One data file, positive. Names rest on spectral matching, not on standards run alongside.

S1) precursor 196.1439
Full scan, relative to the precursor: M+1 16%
151.1223(100) = C9H15N2+ (CH3NO lost)|196.1437(60) = C10H18N3O+ precursor|179.1171(50) = C10H15N2O+ (NH3 lost)|82.0646(36) = C5H8N+|87.0435(13)|93.0441(10) = C5H5N2+|82.0670(9)|110.1515(9)
Call: C10H18N3O+; most likely C10H17N3O as [M+H]+. No structure assigned. Observed at 5.7 min. CE 35.
Ranked candidates for C10H17N3O [M+H]+: 1-(4-cyanobutyl)pyrrolidine-2-carboxamide, N#CCCCCN1CCCC1C(N)=O, p=0.12 | not listed, p=0.88

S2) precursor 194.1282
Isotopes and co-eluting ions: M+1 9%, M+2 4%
194.1278(100) = C10H16N3O+ precursor|70.0647(47) = C4H8N+|97.0754(36) = C5H9N2+ (C5H7NO lost)|135.0432(16)|107.0485(8) = C7H7O+ (C3H9N3 lost)|166.1330(6) = C9H16N3+ (CO lost)|58.0648(4) = C3H8N+|125.0703(3) = C6H9N2O+ (C4H7N lost)|192.1118(2)|173.2112(1)
Call: Ion formula C10H16N3O+; adduct and structure open. Observed at 5.8 min. CE 35.

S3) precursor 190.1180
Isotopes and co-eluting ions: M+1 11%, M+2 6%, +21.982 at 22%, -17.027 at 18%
71.0487(100) = C4H7O+|190.1179(72) = C7H16N3O3+ precursor|130.0970(22) = C5H12N3O+ (C2H4O2 lost)|131.0696(22) = C6H11O3+ (CH5N3 lost)|60.0554(11)|70.0647(9) = C4H8N+|58.0606(8)|174.9933(8)|98.0004(8)|119.1231(7)|105.0380(7)
Call: C7H16N3O3+; most likely C7H15N3O3 as [M+H]+. No structure assigned. Observed at 5.8 min. CE 35.
Ranked candidates for C7H15N3O3 [M+H]+: COC(=O)C(O)CCCNC(=N)N (in silico), p=0.15 | CC(=O)OC(CO)CCNC(=N)N (in silico), p=0.03 | not listed, p=0.82

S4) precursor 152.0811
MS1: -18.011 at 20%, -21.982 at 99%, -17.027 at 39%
110.0707(100) = C5H8N3+ (C2H2O lost)|83.0599(31) = C4H7N2+ (C3H3NO lost)|93.0442(25) = C5H5N2+ (C2H5NO lost)|107.1251(9)|139.9995(8)|78.0753(8)|143.0321(7)
Call: Ion formula C7H10N3O+; adduct and structure open. Observed at 5.9 min. CE 35.

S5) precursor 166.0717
166.0716(100) = C6H8N5O+ precursor|124.0500(20) = C5H6N3O+ (CH2N2 lost)|149.0452(13) = C6H5N4O+ (NH3 lost)|124.0865(6)|120.0801(5)|78.0711(5)|94.0394(4) = C4H4N3+ (C2H4N2O lost)|55.8977(4)|151.8967(4)|102.9475(4)|80.9639(4)|70.0483(4)|69.0443(4) = C3H5N2+ (C3H3N3O lost)|126.8479(4)
Call: C6H8N5O+; most likely C6H7N5O as [M+H]+. No structure assigned. Observed at 5.9 min. CE 35.
Ranked candidates for C6H7N5O [M+H]+: 7-MeG, Cn1cnc2nc(N)nc(O)c21, p=0.29 | 2-amino-5,6-dihydro-3H-pteridin-4-one, Nc1nc2c(c(=O)[nH]1)NCC=N2, p=0.11 | not listed, p=0.60

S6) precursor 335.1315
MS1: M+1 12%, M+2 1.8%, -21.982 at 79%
335.1311(100) = C13H20N4NaO5+ precursor|291.1413(9) = C12H20N4NaO3+ (CO2 lost)|177.0623(1) = C7H10N2NaO2+|186.9417(1)|318.1047(1) = C13H17N3NaO5+ (NH3 lost)|221.0522(1) = C8H10N2NaO4+|172.2109(1)|137.0678(1) = C5H10N2NaO+|185.0388(1)|280.8988(1)|103.8872(1)|161.7978(1)|139.1469(1) = C10H19+
Call: C13H20N4NaO5+; most likely C13H20N4O5 as [M+Na]+. No structure assigned. Observed at 5.9 min. CE 35.

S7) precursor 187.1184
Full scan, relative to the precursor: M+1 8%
100.0751(100) = C5H10NO+ (C2H5N3O lost)|141.1127(20) = C6H13N4+ (CH2O2 lost)|82.0646(15) = C5H8N+|160.1073(14) = C6H14N3O2+ (HCN lost)|119.9746(14)|187.1181(13) = C7H15N4O2+ precursor|142.0969(11) = C6H12N3O+ (CH3NO lost)|99.0911(11) = C5H11N2+ (C2H4N2O2 lost)|55.0539(10) = C4H7+|118.9668(10)|57.0696(9) = C4H9+|88.0211(9)|128.0701(7) = C6H10NO2+ (CH5N3 lost)|101.0592(6) = C5H9O2+ (C2H6N4 lost)|159.1233(6) = C6H15N4O+ (CO lost)|70.0648(4)|60.0553(4)|56.0493(4)|101.9640(3)|145.9533(3)
Call: Ion formula C7H15N4O2+; adduct and structure open. Observed at 5.9 min. CE 35.

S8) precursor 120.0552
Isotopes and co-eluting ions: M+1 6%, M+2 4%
120.0550(100) = C6H6N3+ precursor|93.0442(8) = C5H5N2+ (HCN lost)|78.0334(2) = C5H4N+ (CH2N2 lost)|66.0335(1) = C4H4N+ (C2H2N2 lost)|52.0178(1) = C3H2N+ (C3H4N2 lost)|81.0529(1)|73.8946(1)|82.9298(1)
Call: C6H6N3+; most likely C6H5N3 as [M+H]+. No structure assigned. Observed at 6.0 min. CE 35.
Ranked candidates for C6H5N3 [M+H]+: 1H-imidazo[4,5-b]pyridine, c1cnc2nc[nH]c2c1, p=0.10 | not listed, p=0.90

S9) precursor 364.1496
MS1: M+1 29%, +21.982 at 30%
120.0801(100) = C8H10N+|114.0544(53) = C5H8NO2+|142.0491(40) = C6H8NO3+|346.1400(24)|166.0855(17) = C9H12NO2+|86.0595(15) = C4H8NO+|199.0712(14) = C8H11N2O4+|171.0755(14) = C7H11N2O3+|151.0954(11) = C6H15O4+|326.2180(10)|227.1471(10)|138.1214(9)|138.9972(9)|167.9361(9)|81.1064(9)|252.1395(8)|71.9365(8)|236.7965(8)
Call: C17H22N3O6+; most likely C17H21N3O6 as [M+H]+. No structure assigned. Observed at 6.0 min. CE 35.
Ranked candidates for C17H21N3O6 [M+H]+: O=CN1CC(O)CC1C(=O)NCC(=O)NC(Cc1ccccc1)C(=O)O (in silico), p=0.19 | not listed, p=0.81

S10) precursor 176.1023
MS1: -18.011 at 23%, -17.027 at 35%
84.0439(100) = C4H6NO+ (C2H8N2O2 lost)|56.0491(37) = C3H6N+|176.1021(35) = C6H14N3O3+ precursor|159.0759(34) = C6H11N2O3+ (NH3 lost)|117.0540(17) = C5H9O3+ (CH5N3 lost)|118.0856(13) = C5H12NO2+ (CH2N2O lost)|116.0701(10) = C5H10NO2+ (CH4N2O lost)|85.0282(10) = C4H5O2+ (C2H9N3O lost)|99.0435(10) = C5H7O2+ (CH7N3O lost)|87.9654(10)|158.0280(10)
Call: C6H14N3O3+; most likely C6H13N3O3 as [M+H]+. No structure assigned. Likely class: Carboxylic acids and derivatives. Observed at 6.0 min. CE 35.
Ranked candidates for C6H13N3O3 [M+H]+: COC(=O)CC(O)CN=C(N)N (in silico), p=0.13 | not listed, p=0.87

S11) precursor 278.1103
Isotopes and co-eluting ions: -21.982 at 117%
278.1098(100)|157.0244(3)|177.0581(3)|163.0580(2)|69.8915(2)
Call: C11H17N3NaO4+; most likely C11H17N3O4 as [M+Na]+. No structure assigned. Another ion of the same compound would help confirm this. Observed at 6.1 min. CE 35.

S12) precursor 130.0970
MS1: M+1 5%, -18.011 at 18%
70.0647(100) = C4H8N+ (CH4N2O lost)|71.0487(10) = C4H7O+ (CH5N3 lost)|130.0969(6) = C5H12N3O+ precursor|112.0864(6) = C5H10N3+ (H2O lost)|60.0553(5)
Call: C5H12N3O+; most likely C5H11N3O as [M+H]+. No structure assigned. Observed at 6.2 min. CE 35.
Ranked candidates for C5H11N3O [M+H]+: 4-guanidinobutanal, N=C(N)NCCCC=O, p=0.30 | 2-hydroxypyrrolidine-1-carboximidamide, N=C(N)N1CCCC1O, p=0.15 | not listed, p=0.55

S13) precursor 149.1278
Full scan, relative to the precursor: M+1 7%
71.0725(100)|88.0752(79) = C4H10NO+ (C2H7NO lost)|56.0491(13) = C3H6N+ (C3H11NO2 lost)|58.0648(7) = C3H8N+ (C3H9NO2 lost)|149.1277(5) = C6H17N2O2+ precursor|72.0803(4) = C4H10N+ (C2H7NO2 lost)|70.0647(4)
Call: Ion formula C6H17N2O2+; adduct and structure open. Observed at 6.2 min. CE 35.

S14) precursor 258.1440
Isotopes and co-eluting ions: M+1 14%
70.0647(100) = C4H8N+|141.1015(19) = C7H13N2O+|169.0963(8) = C8H13N2O2+ (C3H7NO2 lost)|98.0596(4)
Call: C11H20N3O4+; most likely C11H19N3O4 as [M+H]+. No structure assigned. Observed at 6.3 min. CE 35.
Ranked candidates for C11H19N3O4 [M+H]+: Pro-Ala-Ala, CC(NC(=O)C(C)NC(=O)C1CCCN1)C(=O)O, p=0.46 | not listed, p=0.54

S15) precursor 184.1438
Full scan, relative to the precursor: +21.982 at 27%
184.1436(100) = C9H18N3O+ precursor|85.0755(53) = C4H9N2+ (C5H9NO lost)|100.0752(22) = C5H10NO+ (C4H8N2 lost)|58.0284(7) = C2H4NO+|115.0581(6)|72.0803(5) = C4H10N+|63.9940(4)|85.8828(4)
Call: Ion formula C9H18N3O+; adduct and structure open. Observed at 6.3 min. CE 35.

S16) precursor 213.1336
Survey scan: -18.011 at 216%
100.0752(100) = C5H10NO+|213.1339(66) = C9H17N4O2+ precursor|196.1071(39) = C9H14N3O2+ (NH3 lost)|82.0646(34) = C5H8N+|57.0696(19) = C4H9+|55.0540(11) = C4H7+|140.0746(11)|189.1599(10)|199.7796(10)|178.0377(9)|68.0336(8)
Call: C9H17N4O2+; most likely C9H16N4O2 as [M+H]+. No structure assigned. Observed at 6.3 min. CE 35.

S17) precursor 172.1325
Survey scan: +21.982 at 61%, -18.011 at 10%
154.1219(100) = C9H16NO+ (H2O lost)|137.0955(50) = C9H13O+ (H2O + NH3 lost)|55.0175(43) = C3H3O+|172.1323(35) = C9H18NO2+ precursor|95.0850(29) = C7H11+ (C2H7NO2 lost)|67.0538(21) = C5H7+|91.0537(15) = C7H7+ (C2H11NO2 lost)|119.0849(13) = C9H11+ (2 H2O + NH3 lost)|109.1007(13) = C8H13+ (CH5NO2 lost)|93.0694(11) = C7H9+ (C2H9NO2 lost)|89.0703(7)|80.0766(6)|55.0539(6)|70.8876(6)
Call: gabapentin, C9H17NO2, [M+H]+, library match (level 2). SMILES C1CCC(CN)(CC(=O)O)CC1. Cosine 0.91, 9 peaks. Observed at 6.3 min. CE 35.

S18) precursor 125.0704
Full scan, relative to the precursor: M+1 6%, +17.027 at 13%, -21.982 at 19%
125.0704(100) = C6H9N2O+ precursor|81.0443(34) = C4H5N2+ (C2H4O lost)|83.0599(16) = C4H7N2+ (C2H2O lost)|82.0521(13)|95.0599(7) = C5H7N2+ (CH2O lost)|107.0597(6) = C6H7N2+ (H2O lost)|81.0469(4)|69.0446(4) = C3H5N2+ (C3H4O lost)
Call: C6H9N2O+; most likely C6H8N2O as [M+H]+. No structure assigned. Observed at 6.3 min. CE 35.

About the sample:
Organism or sample type: Homo sapiens
Acquired on: Obitrap ID-X Tribrid
Study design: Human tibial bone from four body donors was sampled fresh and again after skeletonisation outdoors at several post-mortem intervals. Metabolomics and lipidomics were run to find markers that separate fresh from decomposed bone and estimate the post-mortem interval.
Method: HILIC, positive ESI, metabolomics
Clinical group: deceased body donor
Decomposition stage: Fresh
Material: tibial bone
Time: 2-10 days (fresh, pre-placement)
Title: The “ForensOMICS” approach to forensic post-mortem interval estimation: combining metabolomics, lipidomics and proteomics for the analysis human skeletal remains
